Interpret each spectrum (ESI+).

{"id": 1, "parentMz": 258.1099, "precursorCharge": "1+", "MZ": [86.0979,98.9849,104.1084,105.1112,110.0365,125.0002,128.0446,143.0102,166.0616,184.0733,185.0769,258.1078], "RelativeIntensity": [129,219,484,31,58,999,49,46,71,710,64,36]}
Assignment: Putatively Glycero-3-phosphocholine (C8H20NO6P, [M+H]+): C[N+](C)(C)CCOP(=O)([O-])OCC(O)CO. RT = 19 s.
Peak assignments: 258.1078 C8H21NO6P+ (precursor); 184.0733 C5H15NO4P+ phosphocholine head group; 125.0002 C2H6O4P+; 98.9849 H4O4P+

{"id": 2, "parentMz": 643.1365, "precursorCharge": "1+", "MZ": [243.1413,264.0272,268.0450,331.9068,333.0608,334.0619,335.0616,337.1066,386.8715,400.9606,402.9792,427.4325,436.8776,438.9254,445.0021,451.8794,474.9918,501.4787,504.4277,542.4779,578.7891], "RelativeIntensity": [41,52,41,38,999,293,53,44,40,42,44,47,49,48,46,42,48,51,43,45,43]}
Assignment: Composition C24H28N8NaO8S2+; not identified further. (p = 0.98). RT = 233 s

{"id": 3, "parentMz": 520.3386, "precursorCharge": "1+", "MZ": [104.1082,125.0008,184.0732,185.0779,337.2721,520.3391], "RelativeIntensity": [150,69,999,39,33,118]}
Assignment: LPC 18:2, C26H50NO7P, [M+H]+; lysophosphatidylcholine by its class-specific fragments. RT = 379 s.
Peak assignments: 520.3391 C26H51NO7P+ (precursor); 184.0732 C5H15NO4P+; 125.0008 C2H6O4P+; 104.1082 C5H14NO+

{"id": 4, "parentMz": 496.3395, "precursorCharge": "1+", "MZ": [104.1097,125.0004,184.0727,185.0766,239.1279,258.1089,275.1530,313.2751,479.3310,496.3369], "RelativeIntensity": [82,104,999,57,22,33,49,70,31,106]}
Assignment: Composition C24H51NO7P+; not identified further. Likely class: Glycerophospholipids. (p = 0.99). RT = 392 s.
Peak assignments: 496.3369 C24H51NO7P+ (precursor); 313.2751 C19H37O3+; 184.0727 C5H15NO4P+; 125.0004 C2H6O4P+

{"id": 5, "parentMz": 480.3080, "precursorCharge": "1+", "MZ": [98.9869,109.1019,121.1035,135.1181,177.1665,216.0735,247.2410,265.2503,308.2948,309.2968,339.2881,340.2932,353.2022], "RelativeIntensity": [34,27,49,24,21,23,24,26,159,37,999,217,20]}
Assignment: Level 3: LPE 18:1 | C23H46NO7P | [M+H]+. RT = 399 s.
Peak assignments: 308.2948 C20H38NO+

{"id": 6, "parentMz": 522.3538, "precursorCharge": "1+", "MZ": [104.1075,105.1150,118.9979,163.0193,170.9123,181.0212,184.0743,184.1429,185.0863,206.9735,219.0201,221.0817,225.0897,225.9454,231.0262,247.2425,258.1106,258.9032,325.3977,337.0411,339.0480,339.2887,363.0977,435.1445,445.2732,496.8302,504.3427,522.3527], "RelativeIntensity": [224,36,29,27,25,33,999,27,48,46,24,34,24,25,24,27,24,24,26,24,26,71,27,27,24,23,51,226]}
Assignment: Level 3: LPC 18:1 | C26H52NO7P | [M+H]+. RT = 402 s.
Peak assignments: 522.3527 C26H53NO7P+ (precursor); 339.2887 C21H39O3+; 184.0743 C5H15NO4P+; 104.1075 C5H14NO+

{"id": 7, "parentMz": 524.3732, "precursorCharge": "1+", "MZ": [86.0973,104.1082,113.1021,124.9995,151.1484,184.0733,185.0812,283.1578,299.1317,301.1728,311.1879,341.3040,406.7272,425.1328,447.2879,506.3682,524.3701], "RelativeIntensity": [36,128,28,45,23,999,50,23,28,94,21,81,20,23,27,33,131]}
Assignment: LPC 18:0, C26H54NO7P, [M+H]+; lysophosphatidylcholine by its class-specific fragments. Branching and the place of the chain on the backbone are not determined. RT = 430 s.
Peak assignments: 524.3701 C26H55NO7P+ (precursor); 341.3040 C21H41O3+; 185.0812 C9H13O4+; 184.0733 C5H15NO4P+; 124.9995 C2H6O4P+

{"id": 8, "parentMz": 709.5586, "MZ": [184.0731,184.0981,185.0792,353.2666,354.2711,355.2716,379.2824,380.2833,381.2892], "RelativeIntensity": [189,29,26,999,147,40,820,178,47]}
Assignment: No annotation. RT = 483 s

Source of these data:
Source: Homo sapiens
MS platform: maXis
Extract: methanol-water (4:1)
Clinical group: healthy
Material: breast milk
Method: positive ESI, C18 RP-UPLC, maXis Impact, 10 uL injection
